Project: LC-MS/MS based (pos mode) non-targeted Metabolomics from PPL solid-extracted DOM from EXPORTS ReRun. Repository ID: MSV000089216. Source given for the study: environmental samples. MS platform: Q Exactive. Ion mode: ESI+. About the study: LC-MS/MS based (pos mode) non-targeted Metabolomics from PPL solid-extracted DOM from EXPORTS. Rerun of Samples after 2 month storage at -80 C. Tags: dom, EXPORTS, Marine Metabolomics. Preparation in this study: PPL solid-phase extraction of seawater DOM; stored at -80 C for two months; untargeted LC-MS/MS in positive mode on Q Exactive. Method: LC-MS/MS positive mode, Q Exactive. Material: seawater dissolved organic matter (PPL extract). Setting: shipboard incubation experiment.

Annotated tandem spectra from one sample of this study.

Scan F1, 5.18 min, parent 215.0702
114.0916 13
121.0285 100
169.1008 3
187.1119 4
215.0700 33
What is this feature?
Ion C13H11O3+, likely [M+H]+ of C13H10O3; structure open. Confidence 0.96.
Fragment ions: 121.0285 = C7H5O2+; 215.0700 = C13H11O3+ precursor
Ranked candidates for C13H10O3 [M+H]+: Phenyl salicylate, O=C(Oc1ccccc1)c1ccccc1O (0.15); 4,4'-Dihydroxybenzophenone, O=C(c1ccc(O)cc1)c1ccc(O)cc1 (0.05); none of these (0.80)

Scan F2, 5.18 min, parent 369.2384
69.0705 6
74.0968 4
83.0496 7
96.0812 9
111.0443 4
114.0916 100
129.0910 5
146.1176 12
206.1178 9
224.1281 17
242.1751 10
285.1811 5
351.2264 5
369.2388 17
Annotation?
Ion formula C19H33N2O5+; adduct and structure open. Confidence 1.00.
Fragment ions: 69.0705 = C5H9+; 83.0496 = C5H7O+; 96.0812 = C6H10N+; 111.0443 = C6H7O2+; 114.0916 = C6H12NO+; 129.0910 = C7H13O2+; 146.1176 = C7H16NO2+; 206.1178 = C12H16NO2+; 224.1281 = C12H18NO3+; 242.1751 = C13H24NO3+; 285.1811 = C14H25N2O4+; 369.2388 = C19H33N2O5+ precursor

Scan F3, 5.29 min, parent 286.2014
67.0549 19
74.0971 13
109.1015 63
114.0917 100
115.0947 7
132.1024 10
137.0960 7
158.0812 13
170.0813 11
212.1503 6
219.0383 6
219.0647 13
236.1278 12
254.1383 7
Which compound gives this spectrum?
Ion formula C15H28NO4+; adduct and structure open. Confidence 1.00.
Fragment ions: 67.0549 = C5H7+; 74.0971 = C4H12N+; 109.1015 = C8H13+; 114.0917 = C6H12NO+; 132.1024 = C6H14NO2+; 137.0960 = C9H13O+; 158.0812 = C7H12NO3+; 170.0813 = C8H12NO3+

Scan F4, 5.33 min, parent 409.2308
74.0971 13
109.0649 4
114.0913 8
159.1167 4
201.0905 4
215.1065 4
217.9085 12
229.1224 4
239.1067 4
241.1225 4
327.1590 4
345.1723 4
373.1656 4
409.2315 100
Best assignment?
Ion C19H34N2NaO6+, likely [M+Na]+ of C19H34N2O6; structure open. This ion alone may not settle the call. Confidence 0.92.
Fragment ions: 74.0971 = C4H12N+; 109.0649 = C7H9O+; 114.0913 = C6H12NO+; 159.1167 = C12H15+; 215.1065 = C14H15O2+; 239.1067 = C16H15O2+; 241.1225 = C16H17O2+; 409.2315 = C19H34N2NaO6+ precursor

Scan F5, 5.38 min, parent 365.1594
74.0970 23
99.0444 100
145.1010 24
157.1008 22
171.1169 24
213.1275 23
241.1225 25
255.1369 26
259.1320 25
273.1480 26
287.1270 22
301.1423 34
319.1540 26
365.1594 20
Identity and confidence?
Ion formula C19H25O7+; adduct and structure open. Confidence 0.95.
Fragment ions: 99.0444 = C5H7O2+; 145.1010 = C11H13+; 157.1008 = C12H13+; 171.1169 = C13H15+; 213.1275 = C15H17O+; 241.1225 = C16H17O2+; 365.1594 = C19H25O7+ precursor

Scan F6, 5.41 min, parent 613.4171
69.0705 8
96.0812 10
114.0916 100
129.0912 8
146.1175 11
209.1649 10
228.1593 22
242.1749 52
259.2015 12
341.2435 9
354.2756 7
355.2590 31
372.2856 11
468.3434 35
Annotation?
Ion C31H57N4O8+, likely [M+H]+ of C31H56N4O8; structure open. Class: Fatty Acyls. Confidence 0.97.
Fragment ions: 69.0705 = C5H9+; 96.0812 = C6H10N+; 114.0916 = C6H12NO+; 129.0912 = C7H13O2+; 146.1175 = C7H16NO2+; 209.1649 = C12H21N2O+; 228.1593 = C12H22NO3+; 354.2756 = C19H36N3O3+; 468.3434 = C25H46N3O5+

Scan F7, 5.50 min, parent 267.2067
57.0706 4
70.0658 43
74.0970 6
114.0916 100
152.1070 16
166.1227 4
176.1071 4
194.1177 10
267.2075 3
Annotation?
Ion C15H27N2O2+, likely [M+H]+ of C15H26N2O2; structure open. Confidence 0.92.
Fragment ions: 70.0658 = C4H8N+; 74.0970 = C4H12N+; 114.0916 = C6H12NO+; 152.1070 = C9H14NO+; 194.1177 = C11H16NO2+; 267.2075 = C15H27N2O2+ precursor

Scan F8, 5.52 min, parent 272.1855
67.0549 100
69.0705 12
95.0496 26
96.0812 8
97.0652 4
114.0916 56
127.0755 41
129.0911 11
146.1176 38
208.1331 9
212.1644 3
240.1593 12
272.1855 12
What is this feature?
Ion formula C14H26NO4+; adduct and structure open. Confidence 1.00.
Fragment ions: 67.0549 = C5H7+; 69.0705 = C5H9+; 95.0496 = C6H7O+; 96.0812 = C6H10N+; 114.0916 = C6H12NO+; 127.0755 = C7H11O2+; 129.0911 = C7H13O2+; 146.1176 = C7H16NO2+; 208.1331 = C12H18NO2+; 240.1593 = C13H22NO3+; 272.1855 = C14H26NO4+ precursor

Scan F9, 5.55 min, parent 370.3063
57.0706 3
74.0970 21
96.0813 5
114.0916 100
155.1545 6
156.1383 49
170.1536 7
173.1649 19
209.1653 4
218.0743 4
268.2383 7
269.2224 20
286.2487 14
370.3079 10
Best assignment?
Ion C20H40N3O3+, likely [M+H]+ of C20H39N3O3; structure open. Confidence 0.97.
Fragment ions: 74.0970 = C4H12N+; 96.0813 = C6H10N+; 114.0916 = C6H12NO+; 155.1545 = C9H19N2+; 156.1383 = C9H18NO+; 170.1536 = C10H20NO+; 173.1649 = C9H21N2O+; 268.2383 = C15H30N3O+; 269.2224 = C15H29N2O2+; 370.3079 = C20H40N3O3+ precursor

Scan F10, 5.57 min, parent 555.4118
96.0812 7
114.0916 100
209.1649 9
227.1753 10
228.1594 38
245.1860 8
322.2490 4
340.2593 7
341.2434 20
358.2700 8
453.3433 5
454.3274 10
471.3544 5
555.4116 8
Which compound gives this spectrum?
Ion C29H55N4O6+, likely [M+H]+ of C29H54N4O6; structure open. Confidence 0.93.
Fragment ions: 96.0812 = C6H10N+; 114.0916 = C6H12NO+; 209.1649 = C12H21N2O+; 227.1753 = C12H23N2O2+; 228.1594 = C12H22NO3+; 245.1860 = C12H25N2O3+; 471.3544 = C24H47N4O5+; 555.4116 = C29H55N4O6+ precursor
Ranked candidates for C29H54N4O6 [M+H]+: CCCCC(=O)NCCCCCC(=O)NCCCCCC(=O)NCCCCCC(=O)NCCCCCC(=O)O (in silico) (0.16); none of these (0.84)

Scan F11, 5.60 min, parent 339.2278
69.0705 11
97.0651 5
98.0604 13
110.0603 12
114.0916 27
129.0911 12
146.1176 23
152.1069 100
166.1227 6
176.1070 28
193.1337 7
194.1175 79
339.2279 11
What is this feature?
Ion formula C18H31N2O4+; adduct and structure open. Confidence 0.99.
Fragment ions: 69.0705 = C5H9+; 97.0651 = C6H9O+; 98.0604 = C5H8NO+; 110.0603 = C6H8NO+; 114.0916 = C6H12NO+; 129.0911 = C7H13O2+; 146.1176 = C7H16NO2+; 152.1069 = C9H14NO+; 166.1227 = C10H16NO+; 176.1070 = C11H14NO+; 193.1337 = C11H17N2O+; 194.1175 = C11H16NO2+; 339.2279 = C18H31N2O4+ precursor

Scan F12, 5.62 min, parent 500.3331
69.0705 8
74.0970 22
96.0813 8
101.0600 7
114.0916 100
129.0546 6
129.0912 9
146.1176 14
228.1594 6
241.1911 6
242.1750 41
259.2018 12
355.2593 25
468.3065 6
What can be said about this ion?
Ion C25H46N3O7+, likely [M+H]+ of C25H45N3O7; structure open. Confidence 0.99.
Fragment ions: 69.0705 = C5H9+; 74.0970 = C4H12N+; 96.0813 = C6H10N+; 101.0600 = C5H9O2+; 114.0916 = C6H12NO+; 129.0546 = C6H9O3+; 129.0912 = C7H13O2+; 146.1176 = C7H16NO2+; 228.1594 = C12H22NO3+; 241.1911 = C13H25N2O2+; 242.1750 = C13H24NO3+; 259.2018 = C13H27N2O3+; 355.2593 = C19H35N2O4+
